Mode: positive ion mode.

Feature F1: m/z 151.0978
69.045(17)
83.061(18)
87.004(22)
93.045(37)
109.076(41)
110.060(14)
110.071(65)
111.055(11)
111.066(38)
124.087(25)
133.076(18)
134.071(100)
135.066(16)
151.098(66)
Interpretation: Composition C7H11N4+; not identified further. Estimated probability 0.99. Retention time: 5.8 min.
Assigned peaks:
m/z 151.098 C7H11N4+ precursor
m/z 135.066 C6H7N4+ (CH4 lost)
m/z 134.071 C7H8N3+ (NH3 lost)
m/z 124.087 C6H10N3+ (HCN lost)
m/z 111.066 C4H7N4+ (C3H4 lost)
m/z 110.071 C5H8N3+ (C2H3N lost)
m/z 109.076 C6H9N2+ (CH2N2 lost)
m/z 93.045 C5H5N2+ (C2H6N2 lost)
m/z 83.061 C4H7N2+ (C3H4N2 lost)
m/z 69.045 C3H5N2+ (C4H6N2 lost)

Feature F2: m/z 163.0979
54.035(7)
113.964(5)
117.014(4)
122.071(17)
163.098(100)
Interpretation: Composition C8H11N4+; not identified further. Estimated probability 0.97. Retention time: 2.8 min.
Assigned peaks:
m/z 163.098 C8H11N4+ precursor
m/z 122.071 C6H8N3+ (C2H3N lost)
m/z 54.035 C3H4N+ (C5H7N3 lost)

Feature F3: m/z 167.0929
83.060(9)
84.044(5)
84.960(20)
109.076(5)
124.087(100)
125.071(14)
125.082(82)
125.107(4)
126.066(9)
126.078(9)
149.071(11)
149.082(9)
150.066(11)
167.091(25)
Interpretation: Composition C7H11N4O+; not identified further. Estimated probability 0.99. Retention time: 2.6 min.
Assigned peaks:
m/z 167.091 C7H11N4O+ precursor
m/z 150.066 C7H8N3O+ (NH3 lost)
m/z 149.082 C7H9N4+ (H2O lost)
m/z 126.066 C5H8N3O+ (C2H3N lost)
m/z 125.082 C5H9N4+ (C2H2O lost)
m/z 125.071 C6H9N2O+ (CH2N2 lost)
m/z 124.087 C6H10N3+ (HNCO lost)
m/z 109.076 C6H9N2+ (CH2N2O lost)
m/z 84.044 C4H6NO+ (C3H5N3 lost)
m/z 83.060 C4H7N2+ (C3H4N2O lost)

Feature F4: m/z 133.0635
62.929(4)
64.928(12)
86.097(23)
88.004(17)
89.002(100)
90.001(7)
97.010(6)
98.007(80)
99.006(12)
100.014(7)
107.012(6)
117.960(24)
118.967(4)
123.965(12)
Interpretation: Unknown. Retention time: 2.9 min.

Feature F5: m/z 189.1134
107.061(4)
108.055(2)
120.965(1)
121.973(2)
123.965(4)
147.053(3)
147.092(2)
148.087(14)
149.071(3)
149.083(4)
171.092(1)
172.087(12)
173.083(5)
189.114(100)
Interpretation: Composition C10H13N4+; not identified further. Estimated probability 1.00. Retention time: 5.8 min.
Assigned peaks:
m/z 189.114 C10H13N4+ precursor
m/z 173.083 C9H9N4+ (CH4 lost)
m/z 172.087 C10H10N3+ (NH3 lost)
m/z 149.083 C7H9N4+ (C3H4 lost)
m/z 148.087 C8H10N3+ (C2H3N lost)
m/z 147.092 C9H11N2+ (CH2N2 lost)
m/z 108.055 C5H6N3+ (C5H7N lost)
m/z 107.061 C6H7N2+ (C4H6N2 lost)

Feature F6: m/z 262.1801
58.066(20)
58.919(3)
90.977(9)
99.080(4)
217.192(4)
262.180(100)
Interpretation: Composition C16H24NO2+; not identified further. Estimated probability 0.98. Retention time: 2.1 min.
Chance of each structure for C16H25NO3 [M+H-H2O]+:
Axomadol, COc1cccc(C2(O)CC(O)CCC2CN(C)C)c1 0.28
not listed 0.72
Assigned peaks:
m/z 262.180 C16H24NO2+ precursor
m/z 99.080 C6H11O+ (C10H13NO lost)
m/z 58.066 C3H8N+

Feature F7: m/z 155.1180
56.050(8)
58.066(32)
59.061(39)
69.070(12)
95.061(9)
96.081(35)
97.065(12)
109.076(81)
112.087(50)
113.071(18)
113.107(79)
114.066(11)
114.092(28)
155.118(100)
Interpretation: Composition C8H15N2O+; not identified further. Estimated probability 0.99. Retention time: 5.7 min.
Assigned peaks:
m/z 155.118 C8H15N2O+ precursor
m/z 114.092 C6H12NO+ (C2H3N lost)
m/z 113.107 C6H13N2+ (C2H2O lost)
m/z 113.071 C5H9N2O+ (C3H6 lost)
m/z 109.076 C6H9N2+ (C2H6O lost)
m/z 97.065 C6H9O+ (C2H6N2 lost)
m/z 96.081 C6H10N+ (C2H5NO lost)
m/z 95.061 C5H7N2+ (C3H8O lost)
m/z 69.070 C5H9+ (C3H6N2O lost)
m/z 59.061 C2H7N2+ (C6H8O lost)
m/z 58.066 C3H8N+ (C5H7NO lost)
m/z 56.050 C3H6N+ (C5H9NO lost)

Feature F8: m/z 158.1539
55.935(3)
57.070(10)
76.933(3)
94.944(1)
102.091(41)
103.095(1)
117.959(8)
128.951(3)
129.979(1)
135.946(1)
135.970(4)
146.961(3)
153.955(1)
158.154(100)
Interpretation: Likely formula C9H19NO ([M+H]+, ion C9H20NO+). Estimated probability 0.93. Retention time: 2.3 min.
Assigned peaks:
m/z 158.154 C9H20NO+ precursor
m/z 102.091 C5H12NO+ (C4H8 lost)
m/z 57.070 C4H9+ (C5H11NO lost)

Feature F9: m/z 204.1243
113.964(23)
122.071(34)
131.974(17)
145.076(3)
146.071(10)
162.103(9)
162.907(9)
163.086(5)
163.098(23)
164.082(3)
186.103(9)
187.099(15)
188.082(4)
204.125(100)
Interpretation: Composition C10H14N5+; not identified further. Estimated probability 0.96. Retention time: 5.8 min.
Assigned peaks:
m/z 204.125 C10H14N5+ precursor
m/z 163.098 C8H11N4+ (C2H3N lost)
m/z 163.086 C7H9N5+•
m/z 162.103 C9H12N3+ (CH2N2 lost)
m/z 146.071 C8H8N3+ (C2H6N2 lost)
m/z 145.076 C9H9N2+ (CH5N3 lost)
m/z 122.071 C6H8N3+ (C4H6N2 lost)

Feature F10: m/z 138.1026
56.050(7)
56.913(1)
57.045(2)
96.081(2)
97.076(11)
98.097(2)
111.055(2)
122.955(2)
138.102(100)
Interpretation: Composition C7H12N3+; not identified further. Estimated probability 0.98. Retention time: 5.6 min.
Assigned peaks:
m/z 138.102 C7H12N3+ precursor
m/z 98.097 C6H12N+ (CN2 lost)
m/z 97.076 C5H9N2+ (C2H3N lost)
m/z 96.081 C6H10N+ (CH2N2 lost)
m/z 57.045 C2H5N2+ (C5H7N lost)
m/z 56.050 C3H6N+ (C4H6N2 lost)

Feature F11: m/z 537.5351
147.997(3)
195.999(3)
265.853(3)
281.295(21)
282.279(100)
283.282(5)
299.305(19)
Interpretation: Likely formula C34H68N2O2 ([M+H]+, ion C34H69N2O2+). Likely class: Fatty Acyls. Estimated probability 0.99. Retention time: 5.4 min.
Chance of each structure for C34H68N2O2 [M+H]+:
N-[2-(hexadecanoylamino)ethyl]hexadecanamide, CCCCCCCCCCCCCCCC(=O)NCCNC(=O)CCCCCCCCCCCCCCC 0.59
not listed 0.41
Assigned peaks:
m/z 299.305 C18H39N2O+
m/z 282.279 C18H36NO+
m/z 281.295 C18H37N2+

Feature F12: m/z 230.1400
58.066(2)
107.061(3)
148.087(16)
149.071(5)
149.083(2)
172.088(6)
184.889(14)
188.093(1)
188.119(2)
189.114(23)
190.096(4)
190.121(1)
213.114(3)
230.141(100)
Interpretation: Composition C12H16N5+; not identified further. Estimated probability 0.94. Retention time: 5.8 min.
Assigned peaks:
m/z 230.141 C12H16N5+ precursor
m/z 213.114 C12H13N4+ (NH3 lost)
m/z 189.114 C10H13N4+ (C2H3N lost)
m/z 188.119 C11H14N3+ (CH2N2 lost)
m/z 188.093 C9H10N5+ (C3H6 lost)
m/z 172.088 C10H10N3+ (C2H6N2 lost)
m/z 149.083 C7H9N4+ (C5H7N lost)
m/z 148.087 C8H10N3+ (C4H6N2 lost)
m/z 107.061 C6H7N2+ (C6H9N3 lost)
m/z 58.066 C3H8N+ (C9H8N4 lost)

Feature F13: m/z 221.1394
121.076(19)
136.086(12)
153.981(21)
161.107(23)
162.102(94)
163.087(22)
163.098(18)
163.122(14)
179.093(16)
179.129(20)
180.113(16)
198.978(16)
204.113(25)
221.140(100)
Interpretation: Composition C11H17N4O+; not identified further. Another ion of the same compound would help confirm this. Estimated probability 0.97. Retention time: 5.8 min.
Assigned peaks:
m/z 221.140 C11H17N4O+ precursor
m/z 204.113 C11H14N3O+ (NH3 lost)
m/z 180.113 C9H14N3O+ (C2H3N lost)
m/z 179.129 C9H15N4+ (C2H2O lost)
m/z 179.093 C8H11N4O+ (C3H6 lost)
m/z 163.122 C10H15N2+ (CH2N2O lost)
m/z 163.098 C8H11N4+ (C3H6O lost)
m/z 163.087 C9H11N2O+ (C2H6N2 lost)
m/z 162.102 C9H12N3+ (C2H5NO lost)
m/z 161.107 C10H13N2+ (CH4N2O lost)
m/z 136.086 C7H10N3+ (C4H7NO lost)
m/z 121.076 C7H9N2+ (C4H8N2O lost)

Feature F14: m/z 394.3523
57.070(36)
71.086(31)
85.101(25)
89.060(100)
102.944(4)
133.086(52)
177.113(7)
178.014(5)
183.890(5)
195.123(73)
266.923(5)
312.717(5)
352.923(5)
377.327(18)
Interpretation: Likely formula C21H44O5 ([M+NH4]+, ion C21H48NO5+). Likely class: Organooxygen compounds. Estimated probability 0.98. Retention time: 2.7 min.
Chance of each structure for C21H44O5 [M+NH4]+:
2-[2-[2-(2-tridecoxyethoxy)ethoxy]ethoxy]ethanol, CCCCCCCCCCCCCOCCOCCOCCOCCO 0.30
2-[2-[2-[2-(11-methyldodecoxy)ethoxy]ethoxy]ethoxy]ethanol, CC(C)CCCCCCCCCCOCCOCCOCCOCCO 0.05
not listed 0.65
Assigned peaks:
m/z 377.327 C21H45O5+ (NH3 lost)
m/z 195.123 C8H19O5+ (C13H29N lost)
m/z 85.101 C6H13+
m/z 71.086 C5H11+
m/z 57.070 C4H9+

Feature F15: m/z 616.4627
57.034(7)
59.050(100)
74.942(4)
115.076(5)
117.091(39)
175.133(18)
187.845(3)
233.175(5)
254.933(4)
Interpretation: [M+NH4]+ of C30H62O11: PPG (10), CC(O)COC(C)COC(C)COC(C)COC(C)COC(C)COC(C)COC(C)COC(C)COC(C)CO, or an isomer much like it. Likely class: Organooxygen compounds. Estimated probability 0.99. Retention time: 2.4 min.
Chance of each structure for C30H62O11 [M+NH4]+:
PPG (10), CC(O)COC(C)COC(C)COC(C)COC(C)COC(C)COC(C)COC(C)COC(C)COC(C)CO 0.41
CC(O)COC(C)COC(C)COC(C)COC(C)COCC(C)OCC(C)OCC(C)OCC(C)OCC(C)O 0.06
not listed 0.53
Assigned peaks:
m/z 233.175 C12H25O4+
m/z 175.133 C9H19O3+
m/z 117.091 C6H13O2+
m/z 115.076 C6H11O2+
m/z 59.050 C3H7O+
m/z 57.034 C3H5O+

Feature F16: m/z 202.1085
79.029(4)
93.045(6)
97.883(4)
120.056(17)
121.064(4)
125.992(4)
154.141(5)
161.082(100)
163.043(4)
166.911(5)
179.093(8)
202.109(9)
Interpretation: Composition C10H12N5+; not identified further. Estimated probability 0.99. Retention time: 4.6 min.
Assigned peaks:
m/z 202.109 C10H12N5+ precursor
m/z 161.082 C8H9N4+ (C2H3N lost)
m/z 120.056 C6H6N3+ (C4H6N2 lost)
m/z 93.045 C5H5N2+ (C5H7N3 lost)

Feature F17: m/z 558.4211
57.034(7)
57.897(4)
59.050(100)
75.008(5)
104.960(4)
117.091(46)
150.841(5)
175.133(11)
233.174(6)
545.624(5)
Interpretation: [M+NH4]+ of C27H56O10: PPG (9), CC(O)COC(C)COC(C)COC(C)COC(C)COC(C)COC(C)COC(C)COC(C)CO, or an isomer much like it. Estimated probability 0.92. Retention time: 2.3 min.
Chance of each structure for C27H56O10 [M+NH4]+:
PPG (9), CC(O)COC(C)COC(C)COC(C)COC(C)COC(C)COC(C)COC(C)COC(C)CO 0.48
not listed 0.52
Assigned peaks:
m/z 233.174 C12H25O4+
m/z 175.133 C9H19O3+
m/z 117.091 C6H13O2+
m/z 75.008 C2H3O3+
m/z 59.050 C3H7O+
m/z 57.034 C3H5O+

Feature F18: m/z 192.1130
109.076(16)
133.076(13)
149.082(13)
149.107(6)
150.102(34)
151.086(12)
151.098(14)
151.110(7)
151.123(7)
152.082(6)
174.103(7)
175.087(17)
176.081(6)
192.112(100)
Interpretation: Best ion formula, uncertain: C10H14N3O+. Estimated probability 0.78. Retention time: 5.7 min.
Assigned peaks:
m/z 192.112 C10H14N3O+ precursor
m/z 176.081 C9H10N3O+ (CH4 lost)
m/z 175.087 C10H11N2O+ (NH3 lost)
m/z 174.103 C10H12N3+ (H2O lost)
m/z 152.082 C7H10N3O+ (C3H4 lost)
m/z 151.110 C8H13N3+•
m/z 151.086 C8H11N2O+ (C2H3N lost)
m/z 150.102 C8H12N3+ (C2H2O lost)
m/z 149.107 C9H13N2+ (HNCO lost)
m/z 133.076 C8H9N2+ (C2H5NO lost)
m/z 109.076 C6H9N2+ (C4H5NO lost)

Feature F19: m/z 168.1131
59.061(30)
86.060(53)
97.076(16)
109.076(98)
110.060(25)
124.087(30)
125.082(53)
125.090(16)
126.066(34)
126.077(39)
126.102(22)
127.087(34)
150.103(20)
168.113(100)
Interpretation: Composition C8H14N3O+; not identified further. Estimated probability 0.96. Retention time: 5.8 min.
Assigned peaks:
m/z 168.113 C8H14N3O+ precursor
m/z 150.103 C8H12N3+ (H2O lost)
m/z 127.087 C6H11N2O+ (C2H3N lost)
m/z 126.102 C6H12N3+ (C2H2O lost)
m/z 126.066 C5H8N3O+ (C3H6 lost)
m/z 124.087 C6H10N3+ (C2H4O lost)
m/z 110.060 C6H8NO+ (C2H6N2 lost)
m/z 109.076 C6H9N2+ (C2H5NO lost)
m/z 97.076 C5H9N2+ (C3H5NO lost)
m/z 86.060 C4H8NO+ (C4H6N2 lost)
m/z 59.061 C2H7N2+ (C6H7NO lost)

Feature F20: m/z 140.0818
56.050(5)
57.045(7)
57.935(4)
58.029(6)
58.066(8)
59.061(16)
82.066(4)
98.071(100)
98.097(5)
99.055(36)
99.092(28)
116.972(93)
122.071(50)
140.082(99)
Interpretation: Composition C6H10N3O+; not identified further. Estimated probability 0.99. Retention time: 3.2 min.
Assigned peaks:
m/z 140.082 C6H10N3O+ precursor
m/z 122.071 C6H8N3+ (H2O lost)
m/z 99.055 C4H7N2O+ (C2H3N lost)
m/z 98.071 C4H8N3+ (C2H2O lost)
m/z 82.066 C5H8N+ (CH2N2O lost)
m/z 59.061 C2H7N2+ (C4H3NO lost)
m/z 58.066 C3H8N+ (C3H2N2O lost)
m/z 58.029 C2H4NO+ (C4H6N2 lost)
m/z 57.045 C2H5N2+ (C4H5NO lost)
m/z 56.050 C3H6N+ (C3H4N2O lost)

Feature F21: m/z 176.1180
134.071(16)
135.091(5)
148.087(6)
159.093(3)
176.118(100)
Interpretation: Composition C10H14N3+; not identified further. Estimated probability 1.00. Retention time: 5.7 min.
Assigned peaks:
m/z 176.118 C10H14N3+ precursor
m/z 148.087 C8H10N3+ (C2H4 lost)
m/z 135.091 C8H11N2+ (C2H3N lost)
m/z 134.071 C7H8N3+ (C3H6 lost)

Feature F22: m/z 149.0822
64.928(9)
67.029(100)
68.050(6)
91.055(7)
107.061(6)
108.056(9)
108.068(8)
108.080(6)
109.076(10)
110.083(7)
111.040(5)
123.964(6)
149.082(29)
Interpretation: Composition C7H9N4+; not identified further. Estimated probability 1.00. Retention time: 3.5 min.
Assigned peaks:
m/z 149.082 C7H9N4+ precursor
m/z 109.076 C6H9N2+ (CN2 lost)
m/z 108.056 C5H6N3+ (C2H3N lost)
m/z 107.061 C6H7N2+ (CH2N2 lost)
m/z 68.050 C4H6N+ (C3H3N3 lost)
m/z 67.029 C3H3N2+ (C4H6N2 lost)

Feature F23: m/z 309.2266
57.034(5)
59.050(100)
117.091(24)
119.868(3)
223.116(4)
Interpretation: Likely formula C15H32O6 ([M+H]+, ion C15H33O6+). Likely class: Organooxygen compounds. Estimated probability 1.00. Retention time: 2.1 min.
Chance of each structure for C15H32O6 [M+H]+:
PPG (5), CC(O)COC(C)COC(C)COC(C)COC(C)CO 0.28
CC(O)COCC(C)OC(C)COCC(C)OC(C)CO 0.08
CC(O)COC(C)COCC(C)OCC(C)OCC(C)O 0.04
OCCCOCCCOCCCOCCCOCCCO 0.03
not listed 0.57
Assigned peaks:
m/z 117.091 C6H13O2+ (C9H20O4 lost)
m/z 59.050 C3H7O+
m/z 57.034 C3H5O+

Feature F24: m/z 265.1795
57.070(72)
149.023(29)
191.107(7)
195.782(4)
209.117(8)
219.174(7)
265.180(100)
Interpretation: Likely formula C16H24O3 ([M+H]+, ion C16H25O3+). Estimated probability 0.99. Retention time: 2.4 min.
Chance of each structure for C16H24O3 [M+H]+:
2-(3,5-ditert-butyl-4-hydroxyphenyl)acetic acid, CC(C)(C)c1cc(CC(=O)O)cc(C(C)(C)C)c1O 0.07
1-(3,5-ditert-butyl-4-hydroxyphenyl)-2-hydroxyethanone, CC(C)(C)c1cc(C(=O)CO)cc(C(C)(C)C)c1O (in silico) 0.05
not listed 0.88
Assigned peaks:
m/z 265.180 C16H25O3+ precursor
m/z 219.174 C15H23O+ (CH2O2 lost)
m/z 209.117 C12H17O3+ (C4H8 lost)
m/z 191.107 C12H15O2+ (C4H10O lost)
m/z 57.070 C4H9+

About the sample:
Source: Rattus norvegicus
Instrument: maXis
Preparation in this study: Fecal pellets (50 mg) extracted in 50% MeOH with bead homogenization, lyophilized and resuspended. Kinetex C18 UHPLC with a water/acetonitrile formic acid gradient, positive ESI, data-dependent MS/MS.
Material: feces
Method: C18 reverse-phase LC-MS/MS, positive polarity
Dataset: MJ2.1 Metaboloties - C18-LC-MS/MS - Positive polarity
